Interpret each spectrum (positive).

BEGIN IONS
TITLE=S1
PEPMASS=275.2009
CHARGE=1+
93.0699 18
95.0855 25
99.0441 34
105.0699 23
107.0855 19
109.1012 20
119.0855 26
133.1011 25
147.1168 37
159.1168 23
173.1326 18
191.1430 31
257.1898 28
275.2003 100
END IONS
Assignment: The ion is C18H27O2+. Confidence 1.00. RT = 10.5 min.
Peak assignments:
- m/z 275.2003 C18H27O2+ precursor
- m/z 257.1898 C18H25O+ (H2O lost)
- m/z 191.1430 C13H19O+ (C5H8O lost)
- m/z 173.1326 C13H17+
- m/z 159.1168 C12H15+
- m/z 147.1168 C11H15+
- m/z 119.0855 C9H11+
- m/z 109.1012 C8H13+
- m/z 107.0855 C8H11+
- m/z 105.0699 C8H9+
- m/z 99.0441 C5H7O2+
- m/z 95.0855 C7H11+
- m/z 93.0699 C7H9+

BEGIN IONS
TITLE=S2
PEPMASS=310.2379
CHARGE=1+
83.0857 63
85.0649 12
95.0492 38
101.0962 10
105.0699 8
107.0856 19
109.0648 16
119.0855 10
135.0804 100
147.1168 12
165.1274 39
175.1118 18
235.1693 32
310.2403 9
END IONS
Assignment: The ion is C18H32NO3+. Confidence 0.97. RT = 10.6 min.
Peak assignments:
- m/z 310.2403 C18H32NO3+ precursor
- m/z 235.1693 C15H23O2+ (C3H9NO lost)
- m/z 165.1274 C11H17O+
- m/z 147.1168 C11H15+
- m/z 135.0804 C9H11O+
- m/z 119.0855 C9H11+
- m/z 109.0648 C7H9O+
- m/z 107.0856 C8H11+
- m/z 105.0699 C8H9+
- m/z 101.0962 C6H13O+
- m/z 95.0492 C6H7O+
- m/z 85.0649 C5H9O+
- m/z 83.0857 C6H11+

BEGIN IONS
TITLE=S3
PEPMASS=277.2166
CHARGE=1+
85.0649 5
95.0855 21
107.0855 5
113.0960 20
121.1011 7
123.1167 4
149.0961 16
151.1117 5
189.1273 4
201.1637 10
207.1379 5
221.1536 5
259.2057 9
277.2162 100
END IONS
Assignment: The ion is C18H29O2+. Confidence 1.00. RT = 10.6 min.
Peak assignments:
- m/z 277.2162 C18H29O2+ precursor
- m/z 259.2057 C18H27O+ (H2O lost)
- m/z 221.1536 C14H21O2+ (C4H8 lost)
- m/z 207.1379 C13H19O2+ (C5H10 lost)
- m/z 201.1637 C15H21+ (C3H8O2 lost)
- m/z 189.1273 C13H17O+ (C5H12O lost)
- m/z 151.1117 C10H15O+
- m/z 149.0961 C10H13O+
- m/z 123.1167 C9H15+
- m/z 113.0960 C7H13O+
- m/z 107.0855 C8H11+
- m/z 95.0855 C7H11+
- m/z 85.0649 C5H9O+

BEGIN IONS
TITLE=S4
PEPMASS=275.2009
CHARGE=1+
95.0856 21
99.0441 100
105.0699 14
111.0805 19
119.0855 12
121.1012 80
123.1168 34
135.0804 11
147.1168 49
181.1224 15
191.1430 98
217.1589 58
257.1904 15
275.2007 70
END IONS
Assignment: The ion is C18H27O2+. Confidence 1.00. RT = 10.6 min.
Peak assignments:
- m/z 275.2007 C18H27O2+ precursor
- m/z 257.1904 C18H25O+ (H2O lost)
- m/z 217.1589 C15H21O+ (C3H6O lost)
- m/z 191.1430 C13H19O+ (C5H8O lost)
- m/z 181.1224 C11H17O2+ (C7H10 lost)
- m/z 147.1168 C11H15+
- m/z 135.0804 C9H11O+
- m/z 123.1168 C9H15+
- m/z 119.0855 C9H11+
- m/z 111.0805 C7H11O+
- m/z 105.0699 C8H9+
- m/z 99.0441 C5H7O2+
- m/z 95.0856 C7H11+

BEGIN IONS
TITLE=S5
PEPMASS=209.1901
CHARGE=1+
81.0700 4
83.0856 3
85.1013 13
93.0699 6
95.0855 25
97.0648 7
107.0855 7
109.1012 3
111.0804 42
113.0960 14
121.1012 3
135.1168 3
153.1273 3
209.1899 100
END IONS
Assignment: The ion is C14H25O+. Confidence 1.00. RT = 10.7 min.
Peak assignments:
- m/z 209.1899 C14H25O+ precursor
- m/z 153.1273 C10H17O+ (C4H8 lost)
- m/z 135.1168 C10H15+ (C4H10O lost)
- m/z 113.0960 C7H13O+ (C7H12 lost)
- m/z 111.0804 C7H11O+ (C7H14 lost)
- m/z 109.1012 C8H13+
- m/z 107.0855 C8H11+
- m/z 97.0648 C6H9O+
- m/z 95.0855 C7H11+
- m/z 93.0699 C7H9+
- m/z 85.1013 C6H13+
- m/z 83.0856 C6H11+
- m/z 81.0700 C6H9+

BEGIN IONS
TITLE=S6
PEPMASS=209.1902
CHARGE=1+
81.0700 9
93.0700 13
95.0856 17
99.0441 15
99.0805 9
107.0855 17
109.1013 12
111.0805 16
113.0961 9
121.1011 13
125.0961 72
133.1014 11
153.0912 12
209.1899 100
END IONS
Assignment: The ion is C14H25O+. Confidence 1.00. RT = 10.8 min.
Peak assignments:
- m/z 209.1899 C14H25O+ precursor
- m/z 125.0961 C8H13O+ (C6H12 lost)
- m/z 113.0961 C7H13O+ (C7H12 lost)
- m/z 111.0805 C7H11O+ (C7H14 lost)
- m/z 109.1013 C8H13+
- m/z 107.0855 C8H11+
- m/z 99.0805 C6H11O+
- m/z 95.0856 C7H11+
- m/z 93.0700 C7H9+
- m/z 81.0700 C6H9+

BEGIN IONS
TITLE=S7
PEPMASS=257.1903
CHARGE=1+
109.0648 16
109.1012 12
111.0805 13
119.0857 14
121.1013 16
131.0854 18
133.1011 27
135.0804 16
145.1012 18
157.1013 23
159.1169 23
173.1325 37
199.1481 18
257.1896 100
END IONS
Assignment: The ion is C18H25O+. Likely class: Prenol lipids. Confidence 1.00. RT = 10.9 min.
Peak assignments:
- m/z 257.1896 C18H25O+ precursor
- m/z 199.1481 C15H19+ (C3H6O lost)
- m/z 173.1325 C13H17+ (C5H8O lost)
- m/z 159.1169 C12H15+ (C6H10O lost)
- m/z 157.1013 C12H13+
- m/z 145.1012 C11H13+
- m/z 135.0804 C9H11O+
- m/z 131.0854 C10H11+
- m/z 119.0857 C9H11+
- m/z 111.0805 C7H11O+
- m/z 109.1012 C8H13+
- m/z 109.0648 C7H9O+

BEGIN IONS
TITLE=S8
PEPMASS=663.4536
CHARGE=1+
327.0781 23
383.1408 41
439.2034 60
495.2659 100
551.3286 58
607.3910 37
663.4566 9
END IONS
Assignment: Putatively Tris(2,4-di-tert-butylphenyl)phosphate (C42H63O4P, [M+H]+): CC(C)(C)c1ccc(OP(=O)(Oc2ccc(C(C)(C)C)cc2C(C)(C)C)Oc2ccc(C(C)(C)C)cc2C(C)(C)C)c(C(C)(C)C)c1. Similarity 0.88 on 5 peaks. RT = 10.9 min.
Peak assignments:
- m/z 663.4566 C42H64O4P+ precursor
- m/z 607.3910 C38H56O4P+ (C4H8 lost)
- m/z 551.3286 C34H48O4P+
- m/z 495.2659 C30H40O4P+
- m/z 439.2034 C26H32O4P+
- m/z 383.1408 C22H24O4P+

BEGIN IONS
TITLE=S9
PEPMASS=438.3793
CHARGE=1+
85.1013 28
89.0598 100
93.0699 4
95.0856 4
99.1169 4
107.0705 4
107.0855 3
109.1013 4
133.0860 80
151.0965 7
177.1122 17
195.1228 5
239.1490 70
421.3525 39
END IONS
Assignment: Ion C23H52NO6+, likely [M+NH4]+ of C23H48O6; structure open. Confidence 0.97. RT = 10.9 min.
Structure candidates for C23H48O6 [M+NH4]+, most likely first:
- 2-[2-[2-[2-(2-tridecoxyethoxy)ethoxy]ethoxy]ethoxy]ethanol, CCCCCCCCCCCCCOCCOCCOCCOCCOCCO, p=30%
- not listed, p=70%
Peak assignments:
- m/z 421.3525 C23H49O6+ (NH3 lost)
- m/z 239.1490 C10H23O6+
- m/z 195.1228 C8H19O5+
- m/z 151.0965 C6H15O4+
- m/z 109.1013 C8H13+
- m/z 93.0699 C7H9+
- m/z 85.1013 C6H13+

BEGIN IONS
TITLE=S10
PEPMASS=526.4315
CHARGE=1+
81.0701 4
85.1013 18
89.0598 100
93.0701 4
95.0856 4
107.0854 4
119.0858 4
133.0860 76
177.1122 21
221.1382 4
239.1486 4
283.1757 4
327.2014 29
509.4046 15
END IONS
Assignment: Ion C27H60NO8+, likely [M+NH4]+ of C27H56O8; structure open. Likely class: Organooxygen compounds. Confidence 0.95. RT = 11.0 min.
Structure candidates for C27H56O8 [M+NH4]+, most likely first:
- CCCCCCCCCCCCCOCCOCCOCCOCCOCCOCCOCCO, p=19%
- CCCCCCCCCCCC(C)OCCOCCOCCOCCOCCOCCOCCO (in silico), p=10%
- not listed, p=71%
Peak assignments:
- m/z 509.4046 C27H57O8+ (NH3 lost)
- m/z 327.2014 C14H31O8+
- m/z 283.1757 C12H27O7+
- m/z 239.1486 C10H23O6+
- m/z 107.0854 C8H11+
- m/z 95.0856 C7H11+
- m/z 93.0701 C7H9+
- m/z 85.1013 C6H13+
- m/z 81.0701 C6H9+

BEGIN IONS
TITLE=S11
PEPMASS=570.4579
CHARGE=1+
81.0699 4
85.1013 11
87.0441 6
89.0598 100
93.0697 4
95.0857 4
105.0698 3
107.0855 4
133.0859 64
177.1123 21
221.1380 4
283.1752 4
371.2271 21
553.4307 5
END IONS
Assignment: Ion C29H64NO9+, likely [M+NH4]+ of C29H60O9; structure open. Confidence 0.95. RT = 11.0 min.
Structure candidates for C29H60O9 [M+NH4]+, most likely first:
- CCCCCCCCCCCCCOCCOCCOCCOCCOCCOCCOCCOCCO, p=30%
- CC(C)CCCCCCCCCCOCCOCCOCCOCCOCCOCCOCCOCCO, p=7%
- not listed, p=63%
Peak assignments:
- m/z 553.4307 C29H61O9+ (NH3 lost)
- m/z 371.2271 C16H35O9+
- m/z 177.1123 C8H17O4+
- m/z 107.0855 C8H11+
- m/z 95.0857 C7H11+
- m/z 93.0697 C7H9+
- m/z 89.0598 C4H9O2+
- m/z 87.0441 C4H7O2+
- m/z 85.1013 C6H13+
- m/z 81.0699 C6H9+

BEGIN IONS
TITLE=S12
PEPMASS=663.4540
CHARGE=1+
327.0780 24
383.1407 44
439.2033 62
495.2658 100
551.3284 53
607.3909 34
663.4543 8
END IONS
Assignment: C42H63O4P, seen as [M+H]+. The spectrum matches Tris(2,4-di-tert-butylphenyl)phosphate, CC(C)(C)c1ccc(OP(=O)(Oc2ccc(C(C)(C)C)cc2C(C)(C)C)Oc2ccc(C(C)(C)C)cc2C(C)(C)C)c(C(C)(C)C)c1 (MSI level 2). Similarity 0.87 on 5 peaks. RT = 11.0 min.
Peak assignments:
- m/z 663.4543 C42H64O4P+ precursor
- m/z 607.3909 C38H56O4P+ (C4H8 lost)
- m/z 551.3284 C34H48O4P+
- m/z 495.2658 C30H40O4P+
- m/z 439.2033 C26H32O4P+
- m/z 383.1407 C22H24O4P+

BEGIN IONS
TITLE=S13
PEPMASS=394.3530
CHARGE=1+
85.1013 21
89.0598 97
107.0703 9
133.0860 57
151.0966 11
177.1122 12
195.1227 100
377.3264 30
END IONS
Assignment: Ion C21H48NO5+, likely [M+NH4]+ of C21H44O5; structure open. Confidence 0.96. RT = 11.0 min.
Structure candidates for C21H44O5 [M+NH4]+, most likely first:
- 2-[2-[2-(2-tridecoxyethoxy)ethoxy]ethoxy]ethanol, CCCCCCCCCCCCCOCCOCCOCCOCCO, p=13%
- 2-[2-[2-(2-tridecan-7-yloxyethoxy)ethoxy]ethoxy]ethanol, CCCCCCC(CCCCCC)OCCOCCOCCOCCO, p=6%
- CCCCCCCCCCCC(C)OCCOCCOCCOCCO (in silico), p=4%
- not listed, p=77%
Peak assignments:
- m/z 377.3264 C21H45O5+ (NH3 lost)
- m/z 195.1227 C8H19O5+
- m/z 151.0966 C6H15O4+
- m/z 107.0703 C4H11O3+
- m/z 85.1013 C6H13+

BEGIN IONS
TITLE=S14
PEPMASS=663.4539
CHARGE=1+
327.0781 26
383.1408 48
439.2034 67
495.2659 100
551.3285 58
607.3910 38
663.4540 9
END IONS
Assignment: [M+H]+, C42H63O4P, CC(C)(C)c1ccc(OP(=O)(Oc2ccc(C(C)(C)C)cc2C(C)(C)C)Oc2ccc(C(C)(C)C)cc2C(C)(C)C)c(C(C)(C)C)c1, Tris(2,4-di-tert-butylphenyl)phosphate [level 2]. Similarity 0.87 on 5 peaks. RT = 11.1 min.
Peak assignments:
- m/z 663.4540 C42H64O4P+ precursor
- m/z 607.3910 C38H56O4P+ (C4H8 lost)
- m/z 551.3285 C34H48O4P+
- m/z 495.2659 C30H40O4P+
- m/z 439.2034 C26H32O4P+
- m/z 383.1408 C22H24O4P+

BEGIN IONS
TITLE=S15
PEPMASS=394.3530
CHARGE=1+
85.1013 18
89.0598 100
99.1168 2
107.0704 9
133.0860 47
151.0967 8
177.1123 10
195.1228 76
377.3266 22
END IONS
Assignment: Ion C21H48NO5+, likely [M+NH4]+ of C21H44O5; structure open. Confidence 0.96. RT = 11.1 min.
Structure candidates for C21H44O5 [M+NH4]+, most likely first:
- 2-[2-[2-(2-tridecoxyethoxy)ethoxy]ethoxy]ethanol, CCCCCCCCCCCCCOCCOCCOCCOCCO, p=13%
- 2-[2-[2-(2-tridecan-7-yloxyethoxy)ethoxy]ethoxy]ethanol, CCCCCCC(CCCCCC)OCCOCCOCCOCCO, p=6%
- CCCCCCCCCCCC(C)OCCOCCOCCOCCO (in silico), p=4%
- not listed, p=77%
Peak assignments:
- m/z 377.3266 C21H45O5+ (NH3 lost)
- m/z 195.1228 C8H19O5+
- m/z 151.0967 C6H15O4+
- m/z 107.0704 C4H11O3+
- m/z 85.1013 C6H13+

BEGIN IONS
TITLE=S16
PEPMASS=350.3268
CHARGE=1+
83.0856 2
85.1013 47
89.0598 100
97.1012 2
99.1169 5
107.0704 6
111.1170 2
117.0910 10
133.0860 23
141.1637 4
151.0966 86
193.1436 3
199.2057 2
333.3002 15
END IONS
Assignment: Ion C19H44NO4+, likely [M+NH4]+ of C19H40O4; structure open. Likely class: Organooxygen compounds. Confidence 0.93. RT = 11.1 min.
Structure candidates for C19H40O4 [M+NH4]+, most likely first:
- 2-[2-(2-tridecoxyethoxy)ethoxy]ethanol, CCCCCCCCCCCCCOCCOCCOCCO, p=46%
- 2-[2-[2-(11-methyldodecoxy)ethoxy]ethoxy]ethanol, CC(C)CCCCCCCCCCOCCOCCOCCO, p=5%
- CCCCCCCCCCCCOCCCOCCOCCO (in silico), p=3%
- not listed, p=46%
Peak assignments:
- m/z 333.3002 C19H41O4+ (NH3 lost)
- m/z 151.0966 C6H15O4+
- m/z 117.0910 C6H13O2+
- m/z 107.0704 C4H11O3+
- m/z 99.1169 C7H15+
- m/z 85.1013 C6H13+

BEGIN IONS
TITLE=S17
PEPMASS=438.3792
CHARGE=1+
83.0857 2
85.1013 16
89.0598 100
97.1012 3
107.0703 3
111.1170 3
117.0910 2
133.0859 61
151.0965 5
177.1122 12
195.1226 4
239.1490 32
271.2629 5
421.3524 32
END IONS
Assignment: Ion C23H52NO6+, likely [M+NH4]+ of C23H48O6; structure open. Confidence 0.99. RT = 11.1 min.
Structure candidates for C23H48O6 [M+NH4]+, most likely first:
- 2-[2-[2-[2-(2-tridecoxyethoxy)ethoxy]ethoxy]ethoxy]ethanol, CCCCCCCCCCCCCOCCOCCOCCOCCOCCO, p=30%
- not listed, p=70%
Peak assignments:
- m/z 421.3524 C23H49O6+ (NH3 lost)
- m/z 239.1490 C10H23O6+
- m/z 151.0965 C6H15O4+
- m/z 85.1013 C6H13+

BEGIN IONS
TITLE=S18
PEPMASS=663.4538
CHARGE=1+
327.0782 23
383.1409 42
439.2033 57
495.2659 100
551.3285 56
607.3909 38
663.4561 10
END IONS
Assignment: [M+H]+, C42H63O4P, C(C)(C)(C)c1cc(C(C)(C)C)ccc1OP(=O)(Oc1ccc(C(C)(C)C)cc1C(C)(C)C)Oc1ccc(C(C)(C)C)cc1C(C)(C)C, Tris(2,4-di-tert-butylphenyl)phosphate [level 2]. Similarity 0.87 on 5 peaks. RT = 11.2 min.
Peak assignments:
- m/z 663.4561 C42H64O4P+ precursor
- m/z 607.3909 C38H56O4P+ (C4H8 lost)
- m/z 551.3285 C34H48O4P+
- m/z 495.2659 C30H40O4P+
- m/z 439.2033 C26H32O4P+
- m/z 383.1409 C22H24O4P+

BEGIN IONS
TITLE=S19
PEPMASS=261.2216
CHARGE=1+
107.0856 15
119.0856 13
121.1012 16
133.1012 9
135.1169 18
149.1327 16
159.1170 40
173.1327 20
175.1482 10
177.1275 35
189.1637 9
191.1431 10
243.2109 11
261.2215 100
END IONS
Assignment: The ion is C18H29O+. Confidence 1.00. RT = 11.2 min.
Peak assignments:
- m/z 261.2215 C18H29O+ precursor
- m/z 243.2109 C18H27+ (H2O lost)
- m/z 191.1431 C13H19O+ (C5H10 lost)
- m/z 189.1637 C14H21+ (C4H8O lost)
- m/z 177.1275 C12H17O+ (C6H12 lost)
- m/z 175.1482 C13H19+ (C5H10O lost)
- m/z 173.1327 C13H17+ (C5H12O lost)
- m/z 159.1170 C12H15+
- m/z 149.1327 C11H17+
- m/z 135.1169 C10H15+
- m/z 119.0856 C9H11+
- m/z 107.0856 C8H11+

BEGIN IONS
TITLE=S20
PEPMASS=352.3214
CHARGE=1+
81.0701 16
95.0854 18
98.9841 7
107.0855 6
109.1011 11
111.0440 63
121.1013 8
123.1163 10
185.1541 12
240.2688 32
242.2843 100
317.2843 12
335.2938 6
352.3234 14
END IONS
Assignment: Ion C22H42NO2+, likely [M+H]+ of C22H41NO2; structure open. Confidence 0.95. RT = 11.3 min.
Peak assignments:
- m/z 352.3234 C22H42NO2+ precursor
- m/z 335.2938 C22H39O2+ (NH3 lost)
- m/z 317.2843 C22H37O+ (H2O + NH3 lost)
- m/z 242.2843 C16H36N+
- m/z 240.2688 C16H34N+
- m/z 185.1541 C11H21O2+
- m/z 123.1163 C9H15+
- m/z 111.0440 C6H7O2+
- m/z 109.1011 C8H13+
- m/z 107.0855 C8H11+
- m/z 95.0854 C7H11+
- m/z 81.0701 C6H9+

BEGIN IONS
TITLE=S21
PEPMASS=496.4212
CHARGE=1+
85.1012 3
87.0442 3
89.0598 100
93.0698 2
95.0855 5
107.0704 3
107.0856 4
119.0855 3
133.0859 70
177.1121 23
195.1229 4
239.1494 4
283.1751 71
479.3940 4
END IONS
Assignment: Ion C26H58NO7+, likely [M+NH4]+ of C26H54O7; structure open. Confidence 0.90. RT = 11.3 min.
Structure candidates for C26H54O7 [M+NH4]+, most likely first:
- 3,6,9,12,15,18-Hexaoxadotriacontan-1-ol, CCCCCCCCCCCCCCOCCOCCOCCOCCOCCOCCO, p=30%
- CCCCCCCCCCCCC(C)OCCOCCOCCOCCOCCOCCO (in silico), p=7%
- not listed, p=63%
Peak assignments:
- m/z 283.1751 C12H27O7+
- m/z 239.1494 C10H23O6+
- m/z 195.1229 C8H19O5+
- m/z 107.0856 C8H11+
- m/z 95.0855 C7H11+

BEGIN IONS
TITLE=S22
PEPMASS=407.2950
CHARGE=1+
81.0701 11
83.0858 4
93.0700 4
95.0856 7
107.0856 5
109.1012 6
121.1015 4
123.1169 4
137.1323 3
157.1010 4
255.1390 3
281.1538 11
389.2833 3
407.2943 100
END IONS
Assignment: Tentative composition C28H39O2+. Confidence 0.59. RT = 11.4 min.
Peak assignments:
- m/z 407.2943 C28H39O2+ precursor
- m/z 389.2833 C28H37O+ (H2O lost)
- m/z 281.1538 C19H21O2+
- m/z 157.1010 C12H13+
- m/z 137.1323 C10H17+
- m/z 123.1169 C9H15+
- m/z 109.1012 C8H13+
- m/z 107.0856 C8H11+
- m/z 95.0856 C7H11+
- m/z 93.0700 C7H9+
- m/z 83.0858 C6H11+
- m/z 81.0701 C6H9+

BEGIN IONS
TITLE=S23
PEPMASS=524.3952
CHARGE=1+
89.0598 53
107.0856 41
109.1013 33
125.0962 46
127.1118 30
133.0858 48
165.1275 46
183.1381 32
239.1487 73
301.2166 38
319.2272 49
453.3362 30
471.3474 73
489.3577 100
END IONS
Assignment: Tentative composition C30H54NO6+. Confidence 0.82. RT = 11.5 min.
Peak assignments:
- m/z 489.3577 C30H49O5+ (H2O + NH3 lost)
- m/z 471.3474 C30H47O4+ (2 H2O + NH3 lost)
- m/z 453.3362 C30H45O3+ (H9NO3 lost)
- m/z 319.2272 C20H31O3+
- m/z 239.1487 C10H23O6+
- m/z 183.1381 C11H19O2+
- m/z 165.1275 C11H17O+
- m/z 127.1118 C8H15O+
- m/z 125.0962 C8H13O+
- m/z 109.1013 C8H13+
- m/z 107.0856 C8H11+

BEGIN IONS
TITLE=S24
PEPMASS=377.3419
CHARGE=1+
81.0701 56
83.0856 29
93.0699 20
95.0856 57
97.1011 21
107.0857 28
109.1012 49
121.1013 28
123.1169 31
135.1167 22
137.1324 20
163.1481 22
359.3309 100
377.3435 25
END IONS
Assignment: The ion is C25H45O2+. Confidence 0.99. RT = 11.7 min.
Peak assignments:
- m/z 377.3435 C25H45O2+ precursor
- m/z 359.3309 C25H43O+ (H2O lost)
- m/z 163.1481 C12H19+
- m/z 137.1324 C10H17+
- m/z 135.1167 C10H15+
- m/z 123.1169 C9H15+
- m/z 109.1012 C8H13+
- m/z 107.0857 C8H11+
- m/z 97.1011 C7H13+
- m/z 95.0856 C7H11+
- m/z 93.0699 C7H9+
- m/z 83.0856 C6H11+
- m/z 81.0701 C6H9+

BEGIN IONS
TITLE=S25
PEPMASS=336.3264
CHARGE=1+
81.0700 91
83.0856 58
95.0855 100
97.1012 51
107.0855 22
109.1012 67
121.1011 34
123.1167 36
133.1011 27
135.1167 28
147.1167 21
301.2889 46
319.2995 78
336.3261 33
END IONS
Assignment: Ion C22H42NO+, likely [M+H]+ of C22H41NO; structure open. Confidence 0.95. RT = 11.8 min.
Peak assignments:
- m/z 336.3261 C22H42NO+ precursor
- m/z 319.2995 C22H39O+ (NH3 lost)
- m/z 301.2889 C22H37+ (H2O + NH3 lost)
- m/z 147.1167 C11H15+
- m/z 135.1167 C10H15+
- m/z 123.1167 C9H15+
- m/z 109.1012 C8H13+
- m/z 107.0855 C8H11+
- m/z 97.1012 C7H13+
- m/z 95.0855 C7H11+
- m/z 83.0856 C6H11+
- m/z 81.0700 C6H9+

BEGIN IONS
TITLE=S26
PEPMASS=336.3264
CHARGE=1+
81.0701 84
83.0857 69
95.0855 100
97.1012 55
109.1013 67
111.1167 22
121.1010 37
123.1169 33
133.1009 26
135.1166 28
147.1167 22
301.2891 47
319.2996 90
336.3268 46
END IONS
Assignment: Ion C22H42NO+, likely [M+H]+ of C22H41NO; structure open. Confidence 0.95. RT = 11.9 min.
Peak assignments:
- m/z 336.3268 C22H42NO+ precursor
- m/z 319.2996 C22H39O+ (NH3 lost)
- m/z 301.2891 C22H37+ (H2O + NH3 lost)
- m/z 147.1167 C11H15+
- m/z 135.1166 C10H15+
- m/z 123.1169 C9H15+
- m/z 111.1167 C8H15+
- m/z 109.1013 C8H13+
- m/z 97.1012 C7H13+
- m/z 95.0855 C7H11+
- m/z 83.0857 C6H11+
- m/z 81.0701 C6H9+

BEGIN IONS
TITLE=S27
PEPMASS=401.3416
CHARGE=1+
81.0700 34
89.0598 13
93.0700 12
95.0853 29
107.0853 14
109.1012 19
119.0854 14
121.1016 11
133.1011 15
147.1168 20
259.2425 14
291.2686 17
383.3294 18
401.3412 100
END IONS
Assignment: Ion C27H45O2+, likely [M+H]+ of C27H44O2; structure open. Confidence 0.84. RT = 12.0 min.
Structure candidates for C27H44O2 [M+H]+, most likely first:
- C=C1C(CO)CC(=CC=C2CCCC3(C)C2CCC3C(C)CCCC)CC1OC, p=7%
- CC(C)CCCC(C)C1CCC2C3CC=C4CC(OC=O)CCC4C3CCC12C, p=5%
- alfacalcidol, C=C1C(=CC=C2CCCC3(C)C2CCC3C(C)CCCC(C)C)CC(O)CC1O, p=5%
- CC(C)CCCC(C)C1CCC2C3CC=C4CC(O)CCC4(C=O)C3CCC12C, p=3%
- not listed, p=80%
Peak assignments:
- m/z 401.3412 C27H45O2+ precursor
- m/z 291.2686 C20H35O+
- m/z 259.2425 C19H31+
- m/z 147.1168 C11H15+
- m/z 119.0854 C9H11+
- m/z 109.1012 C8H13+
- m/z 107.0853 C8H11+
- m/z 95.0853 C7H11+
- m/z 93.0700 C7H9+
- m/z 81.0700 C6H9+

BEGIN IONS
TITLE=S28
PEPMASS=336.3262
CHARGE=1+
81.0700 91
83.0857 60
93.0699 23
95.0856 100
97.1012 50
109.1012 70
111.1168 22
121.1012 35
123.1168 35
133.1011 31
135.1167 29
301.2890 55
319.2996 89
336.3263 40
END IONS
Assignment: Ion C22H42NO+, likely [M+H]+ of C22H41NO; structure open. Confidence 0.95. RT = 12.1 min.
Peak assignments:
- m/z 336.3263 C22H42NO+ precursor
- m/z 319.2996 C22H39O+ (NH3 lost)
- m/z 301.2890 C22H37+ (H2O + NH3 lost)
- m/z 135.1167 C10H15+
- m/z 123.1168 C9H15+
- m/z 111.1168 C8H15+
- m/z 109.1012 C8H13+
- m/z 97.1012 C7H13+
- m/z 95.0856 C7H11+
- m/z 93.0699 C7H9+
- m/z 83.0857 C6H11+
- m/z 81.0700 C6H9+

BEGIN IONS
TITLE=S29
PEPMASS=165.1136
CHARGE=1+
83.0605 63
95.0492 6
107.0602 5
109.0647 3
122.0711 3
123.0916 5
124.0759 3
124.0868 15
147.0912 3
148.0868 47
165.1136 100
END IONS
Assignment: The ion is C8H13N4+. Confidence 1.00. RT = 12.2 min.
Peak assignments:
- m/z 165.1136 C8H13N4+ precursor
- m/z 148.0868 C8H10N3+ (NH3 lost)
- m/z 124.0868 C6H10N3+ (C2H3N lost)
- m/z 123.0916 C7H11N2+ (CH2N2 lost)
- m/z 122.0711 C6H8N3+ (C2H5N lost)
- m/z 107.0602 C6H7N2+ (C2H6N2 lost)
- m/z 83.0605 C4H7N2+ (C4H6N2 lost)

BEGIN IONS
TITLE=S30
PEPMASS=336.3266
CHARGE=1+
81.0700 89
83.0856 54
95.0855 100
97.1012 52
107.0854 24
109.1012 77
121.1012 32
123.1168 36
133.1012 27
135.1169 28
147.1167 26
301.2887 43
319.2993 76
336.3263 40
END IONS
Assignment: Ion C22H42NO+, likely [M+H]+ of C22H41NO; structure open. Confidence 0.95. RT = 12.3 min.
Peak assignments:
- m/z 336.3263 C22H42NO+ precursor
- m/z 319.2993 C22H39O+ (NH3 lost)
- m/z 301.2887 C22H37+ (H2O + NH3 lost)
- m/z 147.1167 C11H15+
- m/z 135.1169 C10H15+
- m/z 123.1168 C9H15+
- m/z 109.1012 C8H13+
- m/z 107.0854 C8H11+
- m/z 97.1012 C7H13+
- m/z 95.0855 C7H11+
- m/z 83.0856 C6H11+
- m/z 81.0700 C6H9+

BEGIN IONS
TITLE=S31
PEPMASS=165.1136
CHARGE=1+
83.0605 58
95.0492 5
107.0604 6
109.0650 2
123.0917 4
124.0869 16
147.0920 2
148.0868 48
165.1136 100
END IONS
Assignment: The ion is C8H13N4+. Confidence 1.00. RT = 12.3 min.
Peak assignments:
- m/z 165.1136 C8H13N4+ precursor
- m/z 148.0868 C8H10N3+ (NH3 lost)
- m/z 124.0869 C6H10N3+ (C2H3N lost)
- m/z 123.0917 C7H11N2+ (CH2N2 lost)
- m/z 107.0604 C6H7N2+ (C2H6N2 lost)
- m/z 83.0605 C4H7N2+ (C4H6N2 lost)

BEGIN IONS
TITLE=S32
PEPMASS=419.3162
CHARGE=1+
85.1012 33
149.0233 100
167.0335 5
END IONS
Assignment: The ion is C26H43O4+. Confidence 1.00. RT = 12.4 min.
Peak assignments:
- m/z 167.0335 C8H7O4+
- m/z 149.0233 C8H5O3+
- m/z 85.1012 C6H13+

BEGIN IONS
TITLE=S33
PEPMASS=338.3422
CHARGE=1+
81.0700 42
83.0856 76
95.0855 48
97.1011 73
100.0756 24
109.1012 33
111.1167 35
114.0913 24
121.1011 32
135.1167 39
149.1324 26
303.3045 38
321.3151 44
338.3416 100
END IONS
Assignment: The ion is C22H44NO+. Possibly formed in the source. Confidence 1.00. RT = 12.4 min.
Peak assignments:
- m/z 338.3416 C22H44NO+ precursor
- m/z 321.3151 C22H41O+ (NH3 lost)
- m/z 303.3045 C22H39+ (H2O + NH3 lost)
- m/z 149.1324 C11H17+
- m/z 135.1167 C10H15+
- m/z 114.0913 C6H12NO+
- m/z 111.1167 C8H15+
- m/z 109.1012 C8H13+
- m/z 100.0756 C5H10NO+
- m/z 97.1011 C7H13+
- m/z 95.0855 C7H11+
- m/z 83.0856 C6H11+
- m/z 81.0700 C6H9+

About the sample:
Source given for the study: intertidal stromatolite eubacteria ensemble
Acquired on: Q Exactive
This injection: material: pool water (dissolved organic matter); site: S8; setting: stromatolite barrage pool; method: C18 reverse phase, positive ESI, Q Exactive; extract: methanol (100%)
Project: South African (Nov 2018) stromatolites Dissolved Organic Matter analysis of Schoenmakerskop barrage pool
